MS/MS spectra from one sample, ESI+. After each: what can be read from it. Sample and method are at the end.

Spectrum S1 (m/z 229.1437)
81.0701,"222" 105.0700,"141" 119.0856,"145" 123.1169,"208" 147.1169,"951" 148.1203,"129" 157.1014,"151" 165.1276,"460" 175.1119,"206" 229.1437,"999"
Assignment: Tentative: FA 12:2;O2 (C12H20O4, [M+H]+). (fatty acid). Observed at 210 s.
Assigned peaks: 81.0701: C6H9+; 105.0700: C8H9+; 119.0856: C9H11+; 123.1169: C9H15+; 147.1169: C11H15+ loss of CH6O4; 157.1014: C12H13+ loss of H8O4; 165.1276: C11H17O+ loss of CH2O2 + H2O; 175.1119: C12H15O+ loss of 3 H2O; 229.1437: C12H21O4+ precursor

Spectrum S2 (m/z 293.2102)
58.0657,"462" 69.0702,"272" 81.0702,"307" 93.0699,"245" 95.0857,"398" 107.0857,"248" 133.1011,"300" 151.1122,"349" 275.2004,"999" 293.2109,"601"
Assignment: Composition C18H29O3+; not identified further. Likely class: Fatty Acyls. Estimated probability 1.00. Observed at 217 s.
Assigned peaks: 69.0702: C5H9+; 81.0702: C6H9+; 93.0699: C7H9+; 95.0857: C7H11+; 107.0857: C8H11+; 133.1011: C10H13+; 151.1122: C10H15O+; 275.2004: C18H27O2+ loss of H2O; 293.2109: C18H29O3+ precursor

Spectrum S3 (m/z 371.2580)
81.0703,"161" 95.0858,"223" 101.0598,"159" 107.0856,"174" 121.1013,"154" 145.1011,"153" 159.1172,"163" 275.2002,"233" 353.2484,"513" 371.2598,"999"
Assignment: Composition C24H35O3+; not identified further. Likely class: Steroids and steroid derivatives. Estimated probability 1.00. Observed at 218 s.
Assigned peaks: 81.0703: C6H9+; 95.0858: C7H11+; 101.0598: C5H9O2+; 107.0856: C8H11+; 121.1013: C9H13+; 145.1011: C11H13+; 159.1172: C12H15+; 275.2002: C18H27O2+ loss of C6H8O; 353.2484: C24H33O2+ loss of H2O; 371.2598: C24H35O3+ precursor

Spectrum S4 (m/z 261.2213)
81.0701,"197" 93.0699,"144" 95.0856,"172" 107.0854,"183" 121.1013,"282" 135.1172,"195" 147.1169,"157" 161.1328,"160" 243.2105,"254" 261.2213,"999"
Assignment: The ion is best explained as C18H29O+. Observed at 227 s.
Assigned peaks: 81.0701: C6H9+; 93.0699: C7H9+; 95.0856: C7H11+; 107.0854: C8H11+; 121.1013: C9H13+; 135.1172: C10H15+; 147.1169: C11H15+; 161.1328: C12H17+; 243.2105: C18H27+ loss of H2O; 261.2213: C18H29O+ precursor

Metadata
Organism: Mus musculus
MS platform: QExactive
Time: 2 weeks
Strain: DBA/2J
Material: feces
Project: Mouse Paroxetine administration
